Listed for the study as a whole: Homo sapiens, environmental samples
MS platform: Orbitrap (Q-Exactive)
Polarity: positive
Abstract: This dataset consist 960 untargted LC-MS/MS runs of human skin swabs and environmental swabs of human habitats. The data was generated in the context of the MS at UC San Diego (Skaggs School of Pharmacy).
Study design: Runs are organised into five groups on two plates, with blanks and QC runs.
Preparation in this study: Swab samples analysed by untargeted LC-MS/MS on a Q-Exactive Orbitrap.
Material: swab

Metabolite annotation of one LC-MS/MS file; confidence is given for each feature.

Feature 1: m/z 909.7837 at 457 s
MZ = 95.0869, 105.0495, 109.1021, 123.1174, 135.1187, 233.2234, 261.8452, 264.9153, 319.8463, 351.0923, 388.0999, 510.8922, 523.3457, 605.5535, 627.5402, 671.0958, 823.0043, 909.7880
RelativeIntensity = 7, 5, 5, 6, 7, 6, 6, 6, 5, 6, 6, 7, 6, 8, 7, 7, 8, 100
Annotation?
Unknown.

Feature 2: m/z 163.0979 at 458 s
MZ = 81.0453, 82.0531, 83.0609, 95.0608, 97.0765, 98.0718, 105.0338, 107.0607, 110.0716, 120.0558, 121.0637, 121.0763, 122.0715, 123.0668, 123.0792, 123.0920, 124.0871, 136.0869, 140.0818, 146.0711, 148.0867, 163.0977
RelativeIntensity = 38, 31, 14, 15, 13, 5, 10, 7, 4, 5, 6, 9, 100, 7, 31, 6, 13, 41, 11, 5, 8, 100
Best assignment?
Fragment formulas: 136.0869 C7H10N3+, 122.0715 C6H8N3+, 81.0453 C4H5N2+. Composition C8H11N4+; not identified further.

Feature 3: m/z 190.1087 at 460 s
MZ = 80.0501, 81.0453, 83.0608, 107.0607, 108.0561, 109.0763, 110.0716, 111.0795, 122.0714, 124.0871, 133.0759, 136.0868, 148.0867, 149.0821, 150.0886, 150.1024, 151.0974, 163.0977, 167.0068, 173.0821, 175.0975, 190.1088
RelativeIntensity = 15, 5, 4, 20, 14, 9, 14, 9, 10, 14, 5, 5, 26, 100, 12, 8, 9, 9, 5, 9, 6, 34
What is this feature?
Fragment formulas: 149.0821 C7H9N4+, 148.0867 C8H10N3+. Composition C9H12N5+; not identified further.

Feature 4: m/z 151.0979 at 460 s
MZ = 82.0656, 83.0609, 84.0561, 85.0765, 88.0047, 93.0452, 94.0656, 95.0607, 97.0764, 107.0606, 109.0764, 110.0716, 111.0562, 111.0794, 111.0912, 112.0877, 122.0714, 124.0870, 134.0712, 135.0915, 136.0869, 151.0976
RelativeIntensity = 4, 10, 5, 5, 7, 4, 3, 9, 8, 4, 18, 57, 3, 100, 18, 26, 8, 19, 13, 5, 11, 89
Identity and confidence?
Fragment formulas: 124.0870 C6H10N3+, 112.0877 C5H10N3+, 111.0912 C6H11N2+, 110.0716 C5H8N3+. Composition C7H11N4+; not identified further.

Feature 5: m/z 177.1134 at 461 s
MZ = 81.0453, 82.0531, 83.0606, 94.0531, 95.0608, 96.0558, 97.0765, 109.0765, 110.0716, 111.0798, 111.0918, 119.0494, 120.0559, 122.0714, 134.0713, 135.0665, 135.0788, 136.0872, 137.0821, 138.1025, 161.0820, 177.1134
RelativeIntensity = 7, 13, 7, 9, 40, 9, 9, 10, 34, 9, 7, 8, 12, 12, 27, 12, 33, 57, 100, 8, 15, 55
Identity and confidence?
Fragment formulas: 137.0821 C6H9N4+, 136.0872 C7H10N3+. Composition C9H13N4+; not identified further.

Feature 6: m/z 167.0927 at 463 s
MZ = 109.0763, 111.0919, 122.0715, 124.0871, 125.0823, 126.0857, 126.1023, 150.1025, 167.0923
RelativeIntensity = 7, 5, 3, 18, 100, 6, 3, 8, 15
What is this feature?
Main product ions: 125.0823 C5H9N4+, 124.0871 C6H10N3+, 111.0919 C6H11N2+, 109.0763 C6H9N2+. Likely formula C7H10N4O ([M+H]+, ion C7H11N4O+). Likely class: Organonitrogen compounds.
Possible structures for C7H10N4O [M+H]+ (probability): CC(=O)Nc1nc(C)nc(C)n1 (in silico), p=0.06 | CC(=O)Nc1nnc(C)c(C)n1 (in silico), p=0.05 | N-[6-(methylamino)pyrimidin-4-yl]acetamide, CNc1cc(NC(C)=O)ncn1, p=0.04 | none of these, p=0.85

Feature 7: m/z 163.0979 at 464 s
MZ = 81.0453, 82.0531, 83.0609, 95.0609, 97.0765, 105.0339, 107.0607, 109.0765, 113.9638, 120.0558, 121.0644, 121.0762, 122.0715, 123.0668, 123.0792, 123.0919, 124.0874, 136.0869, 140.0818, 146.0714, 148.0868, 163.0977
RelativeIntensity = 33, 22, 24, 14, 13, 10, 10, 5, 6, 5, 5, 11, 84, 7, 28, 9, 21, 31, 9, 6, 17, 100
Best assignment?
Fragment formulas: 136.0869 C7H10N3+, 122.0715 C6H8N3+, 83.0609 C4H7N2+, 81.0453 C4H5N2+. Composition C8H11N4+; not identified further.

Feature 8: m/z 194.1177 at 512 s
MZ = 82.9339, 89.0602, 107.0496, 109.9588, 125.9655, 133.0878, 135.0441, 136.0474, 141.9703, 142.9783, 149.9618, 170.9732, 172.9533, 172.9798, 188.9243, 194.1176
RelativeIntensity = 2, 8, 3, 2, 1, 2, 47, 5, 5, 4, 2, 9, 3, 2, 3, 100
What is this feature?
Peaks explained: 135.0441 C8H7O2+, 107.0496 C7H7O+. Composition C11H16NO2+; not identified further.

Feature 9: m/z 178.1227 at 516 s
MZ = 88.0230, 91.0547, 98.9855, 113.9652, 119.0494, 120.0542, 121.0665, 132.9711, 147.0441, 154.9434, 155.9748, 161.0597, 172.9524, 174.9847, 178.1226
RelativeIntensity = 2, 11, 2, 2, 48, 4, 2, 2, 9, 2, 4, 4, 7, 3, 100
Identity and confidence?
Main product ions: 119.0494 C8H7O+, 91.0547 C7H7+. Composition C11H16NO+; not identified further.

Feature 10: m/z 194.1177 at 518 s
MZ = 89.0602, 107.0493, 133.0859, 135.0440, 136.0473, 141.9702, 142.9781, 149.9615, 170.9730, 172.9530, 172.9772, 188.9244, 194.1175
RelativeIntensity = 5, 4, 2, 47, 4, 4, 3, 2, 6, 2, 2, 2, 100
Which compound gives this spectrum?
Assigned ions: 135.0440 C8H7O2+, 107.0493 C7H7O+. Composition C11H16NO2+; not identified further.

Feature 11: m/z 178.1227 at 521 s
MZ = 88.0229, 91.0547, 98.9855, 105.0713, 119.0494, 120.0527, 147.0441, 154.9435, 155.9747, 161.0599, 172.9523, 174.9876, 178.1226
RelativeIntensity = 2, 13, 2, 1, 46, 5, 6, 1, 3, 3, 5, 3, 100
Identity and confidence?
Composition C11H16NO+; not identified further.

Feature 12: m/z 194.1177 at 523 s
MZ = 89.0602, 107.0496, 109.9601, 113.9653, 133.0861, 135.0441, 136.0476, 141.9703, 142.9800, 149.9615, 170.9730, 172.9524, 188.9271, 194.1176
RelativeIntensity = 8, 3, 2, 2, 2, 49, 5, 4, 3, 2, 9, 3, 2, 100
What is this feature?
Main product ions: 135.0441 C8H7O2+, 107.0496 C7H7O+. Composition C11H16NO2+; not identified further.

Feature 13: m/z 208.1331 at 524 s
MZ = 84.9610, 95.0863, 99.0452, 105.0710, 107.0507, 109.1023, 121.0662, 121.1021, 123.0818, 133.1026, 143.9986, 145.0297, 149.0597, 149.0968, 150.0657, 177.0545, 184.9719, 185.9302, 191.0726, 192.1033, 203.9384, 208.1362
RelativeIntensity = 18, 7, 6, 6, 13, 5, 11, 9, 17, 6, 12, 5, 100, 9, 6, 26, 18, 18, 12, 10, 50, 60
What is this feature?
Not annotated.

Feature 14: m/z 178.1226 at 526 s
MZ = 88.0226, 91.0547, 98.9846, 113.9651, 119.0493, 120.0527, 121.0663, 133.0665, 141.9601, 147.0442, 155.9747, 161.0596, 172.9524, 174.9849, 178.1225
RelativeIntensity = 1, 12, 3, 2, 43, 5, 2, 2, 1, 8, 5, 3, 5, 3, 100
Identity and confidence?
Peaks explained: 119.0493 C8H7O+, 91.0547 C7H7+. Composition C11H16NO+; not identified further.

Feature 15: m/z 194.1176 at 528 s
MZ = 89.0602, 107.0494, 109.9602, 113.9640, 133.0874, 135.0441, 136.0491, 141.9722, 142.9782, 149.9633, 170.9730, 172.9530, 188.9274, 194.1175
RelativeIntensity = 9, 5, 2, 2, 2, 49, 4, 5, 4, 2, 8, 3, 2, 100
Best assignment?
Fragment formulas: 135.0441 C8H7O2+, 107.0494 C7H7O+. Composition C11H16NO2+; not identified further.

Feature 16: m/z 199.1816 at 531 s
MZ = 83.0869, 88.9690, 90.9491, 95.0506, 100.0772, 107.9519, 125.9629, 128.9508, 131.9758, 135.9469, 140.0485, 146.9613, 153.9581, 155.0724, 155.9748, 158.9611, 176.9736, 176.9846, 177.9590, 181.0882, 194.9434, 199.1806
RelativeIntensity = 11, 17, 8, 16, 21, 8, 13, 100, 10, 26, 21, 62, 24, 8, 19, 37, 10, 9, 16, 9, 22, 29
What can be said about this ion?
Not annotated.

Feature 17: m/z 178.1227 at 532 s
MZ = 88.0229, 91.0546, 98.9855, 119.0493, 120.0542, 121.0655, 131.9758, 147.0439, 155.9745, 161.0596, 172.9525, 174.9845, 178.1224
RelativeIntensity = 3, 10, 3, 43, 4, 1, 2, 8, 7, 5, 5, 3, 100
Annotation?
Main product ions: 119.0493 C8H7O+, 91.0546 C7H7+. Composition C11H16NO+; not identified further.

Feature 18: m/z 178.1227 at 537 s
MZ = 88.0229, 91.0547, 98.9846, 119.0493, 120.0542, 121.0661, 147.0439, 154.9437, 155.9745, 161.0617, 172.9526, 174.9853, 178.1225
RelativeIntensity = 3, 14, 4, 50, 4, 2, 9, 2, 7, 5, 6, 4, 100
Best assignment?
Peaks explained: 119.0493 C8H7O+, 91.0547 C7H7+. Composition C11H16NO+; not identified further.

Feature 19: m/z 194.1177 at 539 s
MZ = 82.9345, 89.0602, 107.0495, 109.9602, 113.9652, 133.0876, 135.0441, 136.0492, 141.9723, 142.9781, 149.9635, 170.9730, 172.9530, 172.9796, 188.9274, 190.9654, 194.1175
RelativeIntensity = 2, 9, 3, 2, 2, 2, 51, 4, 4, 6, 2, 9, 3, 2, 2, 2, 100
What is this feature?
Peaks explained: 135.0441 C8H7O2+, 107.0495 C7H7O+. Composition C11H16NO2+; not identified further.
